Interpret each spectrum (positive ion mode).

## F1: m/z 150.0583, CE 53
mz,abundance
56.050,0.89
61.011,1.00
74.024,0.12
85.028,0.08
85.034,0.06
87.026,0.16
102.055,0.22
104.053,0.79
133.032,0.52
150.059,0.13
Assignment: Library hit: Methionine; C5H11NO2S; [M+H]+; CSCCC(N)C(=O)O. Regioisomers cannot be ruled out by MS2. Eluted at 20.6 min.
Peak formulas, by exact mass: 150.059: C5H12NO2S+ (precursor); 133.032: C5H9O2S+; 104.053: C4H10NS+; 102.055: C4H8NO2+; 87.026: C4H7S+; 85.028: C4H5O2+; 74.024: C2H4NO2+; 61.011: C2H5S+; 56.050: C3H6N+

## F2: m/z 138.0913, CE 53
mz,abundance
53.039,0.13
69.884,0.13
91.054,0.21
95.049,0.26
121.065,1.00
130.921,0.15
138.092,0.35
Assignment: Ion formula C8H12NO+; adduct and structure open. Likely class: Benzene and substituted derivatives. Eluted at 20.7 min.
Peak formulas, by exact mass: 138.092: C8H12NO+ (precursor); 121.065: C8H9O+; 95.049: C6H7O+; 91.054: C7H7+; 53.039: C4H5+

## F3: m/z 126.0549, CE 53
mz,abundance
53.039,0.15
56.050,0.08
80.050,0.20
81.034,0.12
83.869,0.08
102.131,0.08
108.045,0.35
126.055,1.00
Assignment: Ion C6H8NO2+, likely [M+H]+ of C6H7NO2; structure open. Eluted at 21.0 min.
Ranked candidates for C6H7NO2 [M+H]+: 4-Aminocatechol, Nc1ccc(O)c(O)c1 6%; 3-aminobenzene-1,2-diol, Nc1cccc(O)c1O 4%; other 90%
Peak formulas, by exact mass: 126.055: C6H8NO2+ (precursor); 108.045: C6H6NO+; 81.034: C5H5O+; 80.050: C5H6N+; 56.050: C3H6N+; 53.039: C4H5+

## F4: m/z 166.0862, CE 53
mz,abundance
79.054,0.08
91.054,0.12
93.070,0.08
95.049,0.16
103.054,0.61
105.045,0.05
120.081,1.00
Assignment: [M+H]+, C9H11NO2, NC(Cc1ccccc1)C(=O)O, Phenylalanine [level 2] No standard was run, so an isomer is possible. Eluted at 21.2 min.
Peak formulas, by exact mass: 120.081: C8H10N+ phenylalanine immonium; 103.054: C8H7+; 95.049: C6H7O+; 93.070: C7H9+ from *Cc1ccccc1; 91.054: C7H7+ benzyl/tropylium; 79.054: C6H7+ from *c1ccccc1

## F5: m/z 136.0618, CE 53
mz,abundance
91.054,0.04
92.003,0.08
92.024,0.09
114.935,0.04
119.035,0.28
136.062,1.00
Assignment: Ion formula C5H6N5+; adduct and structure open. Eluted at 21.3 min.
Peak formulas, by exact mass: 136.062: C5H6N5+ (precursor); 119.035: C5H3N4+; 92.024: C4H2N3+

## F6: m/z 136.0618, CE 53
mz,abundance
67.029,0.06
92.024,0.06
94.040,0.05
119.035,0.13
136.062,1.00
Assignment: Ion formula C5H6N5+; adduct and structure open. Eluted at 20.9 min.
Peak formulas, by exact mass: 136.062: C5H6N5+ (precursor); 119.035: C5H3N4+; 94.040: C4H4N3+; 92.024: C4H2N3+; 67.029: C3H3N2+

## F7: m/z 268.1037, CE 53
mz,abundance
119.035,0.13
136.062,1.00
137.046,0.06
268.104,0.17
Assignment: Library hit: Adenosine; C10H13N5O4; [M+H]+; Nc1ncnc2c1ncn2C1OC(CO)C(O)C1O. Eluted at 21.3 min.
Peak formulas, by exact mass: 268.104: C10H14N5O4+ (precursor); 137.046: C5H5N4O+; 136.062: C5H6N5+ protonated adenine; 119.035: C5H3N4+

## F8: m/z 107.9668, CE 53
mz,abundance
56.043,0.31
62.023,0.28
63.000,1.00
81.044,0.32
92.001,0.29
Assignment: Unassigned. Eluted at 21.3 min.

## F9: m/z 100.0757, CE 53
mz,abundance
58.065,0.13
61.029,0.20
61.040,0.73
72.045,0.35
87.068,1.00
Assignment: Ion formula C5H10NO+; adduct and structure open. Eluted at 21.3 min.
Peak formulas, by exact mass: 72.045: C3H6NO+; 58.065: C3H8N+

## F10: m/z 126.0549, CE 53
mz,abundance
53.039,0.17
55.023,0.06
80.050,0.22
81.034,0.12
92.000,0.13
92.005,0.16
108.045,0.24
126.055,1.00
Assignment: Ion C6H8NO2+, likely [M+H]+ of C6H7NO2; structure open. Eluted at 21.4 min.
Ranked candidates for C6H7NO2 [M+H]+: 4-Aminocatechol, Nc1ccc(O)c(O)c1 6%; 3-aminobenzene-1,2-diol, Nc1cccc(O)c1O 4%; other 90%
Peak formulas, by exact mass: 126.055: C6H8NO2+ (precursor); 108.045: C6H6NO+; 81.034: C5H5O+; 80.050: C5H6N+; 53.039: C4H5+

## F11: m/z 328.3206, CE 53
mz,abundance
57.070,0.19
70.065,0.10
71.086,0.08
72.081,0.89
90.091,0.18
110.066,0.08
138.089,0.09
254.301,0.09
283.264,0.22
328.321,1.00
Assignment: Ion C20H42NO2+, likely [M+H]+ of C20H41NO2; structure open. Eluted at 21.4 min.
Ranked candidates for C20H41NO2 [M+H]+: 2-(dimethylamino)ethyl hexadecanoate, CCCCCCCCCCCCCCCC(=O)OCCN(C)C 16%; 1-(dimethylamino)ethyl hexadecanoate, CCCCCCCCCCCCCCCC(=O)OC(C)N(C)C 9%; other 75%
Peak formulas, by exact mass: 328.321: C20H42NO2+ (precursor); 283.264: C18H35O2+; 90.091: C4H12NO+; 72.081: C4H10N+; 71.086: C5H11+; 70.065: C4H8N+; 57.070: C4H9+

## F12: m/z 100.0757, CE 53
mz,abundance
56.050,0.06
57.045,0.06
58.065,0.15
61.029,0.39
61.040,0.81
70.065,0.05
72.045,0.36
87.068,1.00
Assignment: Ion formula C5H10NO+; adduct and structure open. Eluted at 21.3 min.
Peak formulas, by exact mass: 72.045: C3H6NO+; 70.065: C4H8N+; 58.065: C3H8N+; 56.050: C3H6N+

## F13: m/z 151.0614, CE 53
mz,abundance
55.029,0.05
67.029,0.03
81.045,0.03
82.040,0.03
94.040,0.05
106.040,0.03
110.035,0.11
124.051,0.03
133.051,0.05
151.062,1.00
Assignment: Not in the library, but it fragments like Hypoxanthine (O=c1[nH]cnc2[nH]cnc12) offset by +14.0157 = +CH2. So [M+H]+ of C6H6N4O. Treat the relationship as a lead only. Eluted at 20.7 min.
Peak formulas, by exact mass: 151.062: C6H7N4O+ (precursor); 133.051: C6H5N4+; 124.051: C5H6N3O+; 110.035: C4H4N3O+; 106.040: C5H4N3+; 94.040: C4H4N3+; 82.040: C3H4N3+; 81.045: C4H5N2+; 67.029: C3H3N2+; 55.029: C2H3N2+

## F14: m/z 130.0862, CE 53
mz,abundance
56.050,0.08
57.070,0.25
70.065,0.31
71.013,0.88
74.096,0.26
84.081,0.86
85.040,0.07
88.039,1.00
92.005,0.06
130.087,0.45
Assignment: Ion C6H12NO2+, likely [M+H]+ of C6H11NO2; structure open. Likely class: Carboxylic acids and derivatives. Eluted at 21.4 min.
Ranked candidates for C6H11NO2 [M+H]+: Pipecolic acid, O=C(O)C1CCCCN1 34%; 2-iminohexanoic acid, CCCCC(=N)C(=O)O 4%; other 62%
Peak formulas, by exact mass: 130.087: C6H12NO2+ (precursor); 88.039: C3H6NO2+; 84.081: C5H10N+; 74.096: C4H12N+; 71.013: C3H3O2+; 70.065: C4H8N+; 57.070: C4H9+; 56.050: C3H6N+

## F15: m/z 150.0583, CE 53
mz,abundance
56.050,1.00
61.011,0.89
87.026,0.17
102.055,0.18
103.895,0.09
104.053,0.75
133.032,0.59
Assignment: Level 2: Methionine | C5H11NO2S | [M+H]+ | CSCCC(N)C(=O)O. Eluted at 21.0 min.
Peak formulas, by exact mass: 133.032: C5H9O2S+; 104.053: C4H10NS+; 102.055: C4H8NO2+; 87.026: C4H7S+; 61.011: C2H5S+; 56.050: C3H6N+

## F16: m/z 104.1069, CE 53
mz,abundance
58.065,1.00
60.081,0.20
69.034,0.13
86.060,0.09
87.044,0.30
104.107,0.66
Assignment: Choline, C[N+](C)(C)CCO; C5H14NO, [M]+. No standard was run. Eluted at 21.2 min.
Ranked candidates for C5H14NO [M]+: Choline, C[N+](C)(C)CCO 94%; other 6%
Peak formulas, by exact mass: 104.107: C5H14NO+ (precursor); 60.081: C3H10N+ protonated trimethylamine; 58.065: C3H8N+ dimethyliminium

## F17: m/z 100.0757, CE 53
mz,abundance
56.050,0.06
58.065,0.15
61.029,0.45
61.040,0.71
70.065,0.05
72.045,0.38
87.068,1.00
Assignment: Ion formula C5H10NO+; adduct and structure open. Eluted at 20.8 min.
Peak formulas, by exact mass: 72.045: C3H6NO+; 70.065: C4H8N+; 58.065: C3H8N+; 56.050: C3H6N+

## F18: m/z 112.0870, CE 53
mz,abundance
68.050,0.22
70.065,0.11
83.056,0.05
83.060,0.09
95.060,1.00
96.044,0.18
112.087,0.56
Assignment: Ion formula C5H10N3+; adduct and structure open. May be an in-source fragment. Eluted at 21.4 min.
Peak formulas, by exact mass: 112.087: C5H10N3+ (precursor); 95.060: C5H7N2+; 83.060: C4H7N2+; 70.065: C4H8N+; 68.050: C4H6N+

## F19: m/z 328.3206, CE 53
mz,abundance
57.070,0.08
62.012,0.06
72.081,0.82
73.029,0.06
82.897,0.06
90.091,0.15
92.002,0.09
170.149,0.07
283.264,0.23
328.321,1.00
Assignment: Ion C20H42NO2+, likely [M+H]+ of C20H41NO2; structure open. Eluted at 20.6 min.
Ranked candidates for C20H41NO2 [M+H]+: 2-(dimethylamino)ethyl hexadecanoate, CCCCCCCCCCCCCCCC(=O)OCCN(C)C 16%; 1-(dimethylamino)ethyl hexadecanoate, CCCCCCCCCCCCCCCC(=O)OC(C)N(C)C 9%; other 75%
Peak formulas, by exact mass: 328.321: C20H42NO2+ (precursor); 283.264: C18H35O2+; 90.091: C4H12NO+; 73.029: C3H5O2+; 72.081: C4H10N+; 57.070: C4H9+

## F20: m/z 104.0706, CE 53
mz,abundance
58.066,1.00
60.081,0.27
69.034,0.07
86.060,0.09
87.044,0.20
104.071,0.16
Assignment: Ion C4H10NO2+, likely [M+H]+ of C4H9NO2; structure open. Eluted at 21.1 min.
Peak formulas, by exact mass: 104.071: C4H10NO2+ (precursor); 87.044: C4H7O2+; 86.060: C4H8NO+; 69.034: C4H5O+; 60.081: C3H10N+; 58.066: C3H8N+

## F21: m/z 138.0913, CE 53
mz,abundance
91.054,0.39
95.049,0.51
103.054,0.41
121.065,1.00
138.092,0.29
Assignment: Ion formula C8H12NO+; adduct and structure open. Eluted at 21.1 min.
Peak formulas, by exact mass: 138.092: C8H12NO+ (precursor); 121.065: C8H9O+; 103.054: C8H7+; 95.049: C6H7O+; 91.054: C7H7+

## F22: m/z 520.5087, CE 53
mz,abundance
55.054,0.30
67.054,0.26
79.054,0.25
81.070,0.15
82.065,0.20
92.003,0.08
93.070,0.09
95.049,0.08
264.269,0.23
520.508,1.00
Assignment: Head-group and chain ions give ceramide: Cer 18:1;O2/16:0, C34H67NO3, [M+H-H2O]+. Double-bond positions are not determined. Eluted at 21.2 min.
Peak formulas, by exact mass: 520.508: C34H66NO2+ (precursor); 264.269: C18H34N+; 95.049: C6H7O+; 93.070: C7H9+; 82.065: C5H8N+; 81.070: C6H9+; 79.054: C6H7+; 67.054: C5H7+; 55.054: C4H7+

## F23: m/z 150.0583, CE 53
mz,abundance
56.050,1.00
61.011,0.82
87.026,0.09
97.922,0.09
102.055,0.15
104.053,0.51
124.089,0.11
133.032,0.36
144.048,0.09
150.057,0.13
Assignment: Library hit: Methionine; C5H11NO2S; [M+H]+; CSCCC(N)C(=O)O. Eluted at 21.4 min.
Peak formulas, by exact mass: 150.057: C5H12NO2S+ (precursor); 133.032: C5H9O2S+; 104.053: C4H10NS+; 102.055: C4H8NO2+; 87.026: C4H7S+; 61.011: C2H5S+; 56.050: C3H6N+

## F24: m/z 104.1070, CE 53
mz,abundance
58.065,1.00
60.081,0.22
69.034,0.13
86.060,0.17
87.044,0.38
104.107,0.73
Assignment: Choline, C[N+](C)(C)CCO; C5H14NO, [M]+. No standard was run. Likely class: Organonitrogen compounds. Eluted at 20.7 min.
Ranked candidates for C5H14NO [M]+: Choline, C[N+](C)(C)CCO 94%; other 6%
Peak formulas, by exact mass: 104.107: C5H14NO+ (precursor); 60.081: C3H10N+ protonated trimethylamine; 58.065: C3H8N+ dimethyliminium

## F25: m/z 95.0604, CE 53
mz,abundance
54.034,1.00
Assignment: Ion formula C5H7N2+; adduct and structure open. Eluted at 21.2 min.
Peak formulas, by exact mass: 54.034: C3H4N+

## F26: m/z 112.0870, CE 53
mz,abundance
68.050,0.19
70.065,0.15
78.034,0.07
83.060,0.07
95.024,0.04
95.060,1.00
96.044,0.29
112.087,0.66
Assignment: Ion formula C5H10N3+; adduct and structure open. May be an in-source fragment. Eluted at 21.0 min.
Peak formulas, by exact mass: 112.087: C5H10N3+ (precursor); 95.060: C5H7N2+; 83.060: C4H7N2+; 70.065: C4H8N+; 68.050: C4H6N+

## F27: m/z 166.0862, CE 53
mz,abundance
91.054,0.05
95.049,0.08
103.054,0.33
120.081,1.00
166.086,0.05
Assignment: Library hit: Phenylalanine; C9H11NO2; [M+H]+; c1ccccc1CC(N)C(=O)O. A positional isomer or stereoisomer could give the same spectrum. Eluted at 20.8 min.
Peak formulas, by exact mass: 166.086: C9H12NO2+ (precursor); 120.081: C8H10N+ phenylalanine immonium; 103.054: C8H7+; 95.049: C6H7O+; 91.054: C7H7+ benzyl/tropylium

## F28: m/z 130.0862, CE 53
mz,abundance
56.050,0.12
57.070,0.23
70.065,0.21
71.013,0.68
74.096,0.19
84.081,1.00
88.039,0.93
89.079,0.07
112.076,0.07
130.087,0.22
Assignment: Ion C6H12NO2+, likely [M+H]+ of C6H11NO2; structure open. Eluted at 21.1 min.
Ranked candidates for C6H11NO2 [M+H]+: Pipecolic acid, O=C(O)C1CCCCN1 34%; 2-iminohexanoic acid, CCCCC(=N)C(=O)O 4%; other 62%
Peak formulas, by exact mass: 130.087: C6H12NO2+ (precursor); 112.076: C6H10NO+; 88.039: C3H6NO2+; 84.081: C5H10N+; 74.096: C4H12N+; 71.013: C3H3O2+; 70.065: C4H8N+; 57.070: C4H9+; 56.050: C3H6N+

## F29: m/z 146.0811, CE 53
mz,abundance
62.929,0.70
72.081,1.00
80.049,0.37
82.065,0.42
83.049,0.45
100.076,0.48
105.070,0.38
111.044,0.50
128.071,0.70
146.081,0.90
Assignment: Ion formula C6H12NO3+; adduct and structure open. Eluted at 20.7 min.
Peak formulas, by exact mass: 146.081: C6H12NO3+ (precursor); 128.071: C6H10NO2+; 111.044: C6H7O2+; 100.076: C5H10NO+; 83.049: C5H7O+; 82.065: C5H8N+; 80.049: C5H6N+; 72.081: C4H10N+

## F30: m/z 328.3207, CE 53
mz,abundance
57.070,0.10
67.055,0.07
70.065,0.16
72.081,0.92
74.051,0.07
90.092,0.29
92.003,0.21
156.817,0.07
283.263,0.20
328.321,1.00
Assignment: Ion C20H42NO2+, likely [M+H]+ of C20H41NO2; structure open. Likely class: Fatty Acyls. Eluted at 21.0 min.
Ranked candidates for C20H41NO2 [M+H]+: 2-(dimethylamino)ethyl hexadecanoate, CCCCCCCCCCCCCCCC(=O)OCCN(C)C 16%; 1-(dimethylamino)ethyl hexadecanoate, CCCCCCCCCCCCCCCC(=O)OC(C)N(C)C 9%; other 75%
Peak formulas, by exact mass: 328.321: C20H42NO2+ (precursor); 283.263: C18H35O2+; 90.092: C4H12NO+; 72.081: C4H10N+; 70.065: C4H8N+; 67.055: C5H7+; 57.070: C4H9+

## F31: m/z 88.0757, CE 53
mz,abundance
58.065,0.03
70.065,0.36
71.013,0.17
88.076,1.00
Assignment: Ion C4H10NO+, likely [M+H]+ of C4H9NO; structure open. Eluted at 20.9 min.
Ranked candidates for C4H9NO [M+H]+: 2-(1-Aziridinyl)ethanol, OCCN1CC1 15%; pyrrolidin-3-ol, OC1CCNC1 6%; Morpholine, C1COCCN1 6%; 3-aminobutan-2-one, CC(=O)C(C)N 4%; other 69%
Peak formulas, by exact mass: 88.076: C4H10NO+ (precursor); 70.065: C4H8N+; 58.065: C3H8N+

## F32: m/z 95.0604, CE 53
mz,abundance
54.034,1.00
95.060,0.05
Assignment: Ion formula C5H7N2+; adduct and structure open. Eluted at 20.8 min.
Peak formulas, by exact mass: 95.060: C5H7N2+ (precursor); 54.034: C3H4N+

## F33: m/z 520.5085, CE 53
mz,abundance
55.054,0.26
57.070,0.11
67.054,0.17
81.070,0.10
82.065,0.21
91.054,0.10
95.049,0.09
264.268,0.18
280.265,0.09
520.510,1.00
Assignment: ceramide; Cer 18:1;O2/16:0; C34H67NO3; [M+H-H2O]+. Eluted at 20.8 min.
Peak formulas, by exact mass: 520.510: C34H66NO2+ (precursor); 280.265: C18H34NO+; 95.049: C6H7O+; 91.054: C7H7+; 82.065: C5H8N+; 81.070: C6H9+; 67.054: C5H7+; 57.070: C4H9+; 55.054: C4H7+

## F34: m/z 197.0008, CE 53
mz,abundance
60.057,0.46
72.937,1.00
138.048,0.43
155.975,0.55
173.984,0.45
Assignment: Unknown. Eluted at 21.1 min.

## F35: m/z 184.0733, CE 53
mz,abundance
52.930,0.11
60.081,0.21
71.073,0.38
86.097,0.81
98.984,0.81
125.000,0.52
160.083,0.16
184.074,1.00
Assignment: Phosphocholine, C[N+](C)(C)CCOP(=O)([O-])O; C5H15NO4P, [M]+. No standard was run. Eluted at 21.2 min.
Ranked candidates for C5H14NO4P [M]+: Phosphocholine, C[N+](C)(C)CCOP(=O)([O-])O 94%; other 6%
Peak formulas, by exact mass: 184.074: C5H15NO4P+ (precursor); 125.000: C2H6O4P+; 98.984: H4O4P+; 86.097: C5H12N+; 60.081: C3H10N+ protonated trimethylamine

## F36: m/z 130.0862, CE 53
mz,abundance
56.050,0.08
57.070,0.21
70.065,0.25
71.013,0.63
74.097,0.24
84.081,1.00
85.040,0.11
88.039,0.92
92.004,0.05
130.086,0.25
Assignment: Ion C6H12NO2+, likely [M+H]+ of C6H11NO2; structure open. Eluted at 20.7 min.
Ranked candidates for C6H11NO2 [M+H]+: Pipecolic acid, O=C(O)C1CCCCN1 33%; 2-iminohexanoic acid, CCCCC(=N)C(=O)O 4%; other 63%
Peak formulas, by exact mass: 130.086: C6H12NO2+ (precursor); 88.039: C3H6NO2+; 84.081: C5H10N+; 74.097: C4H12N+; 71.013: C3H3O2+; 70.065: C4H8N+; 57.070: C4H9+; 56.050: C3H6N+

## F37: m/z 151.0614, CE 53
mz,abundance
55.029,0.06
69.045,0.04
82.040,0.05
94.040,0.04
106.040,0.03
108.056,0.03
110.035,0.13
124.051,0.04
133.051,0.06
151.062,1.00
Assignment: Ion formula C6H7N4O+; adduct and structure open. Likely class: Imidazopyrimidines. Eluted at 21.1 min.
Peak formulas, by exact mass: 151.062: C6H7N4O+ (precursor); 133.051: C6H5N4+; 124.051: C5H6N3O+; 110.035: C4H4N3O+; 108.056: C5H6N3+; 106.040: C5H4N3+; 94.040: C4H4N3+; 82.040: C3H4N3+; 69.045: C3H5N2+; 55.029: C2H3N2+

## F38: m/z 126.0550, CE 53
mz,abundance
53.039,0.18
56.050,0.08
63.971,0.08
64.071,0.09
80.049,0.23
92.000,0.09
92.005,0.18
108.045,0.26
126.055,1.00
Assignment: Ion C6H8NO2+, likely [M+H]+ of C6H7NO2; structure open. Eluted at 20.6 min.
Peak formulas, by exact mass: 126.055: C6H8NO2+ (precursor); 108.045: C6H6NO+; 80.049: C5H6N+; 56.050: C3H6N+; 53.039: C4H5+

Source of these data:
Source: Mus musculus
Instrument: Thermo Q Exactive Orbitrap
Time: 4 h after injection
Material: duodenum intestinal content
Treatment: vehicle (saline)
Sample: sample source: Intestinal content; chromatography: HILIC; Merck SeQuant ZIC-HILIC (150 x 2.1 mm, 5 µm); treatment group: Vehicle
Dataset: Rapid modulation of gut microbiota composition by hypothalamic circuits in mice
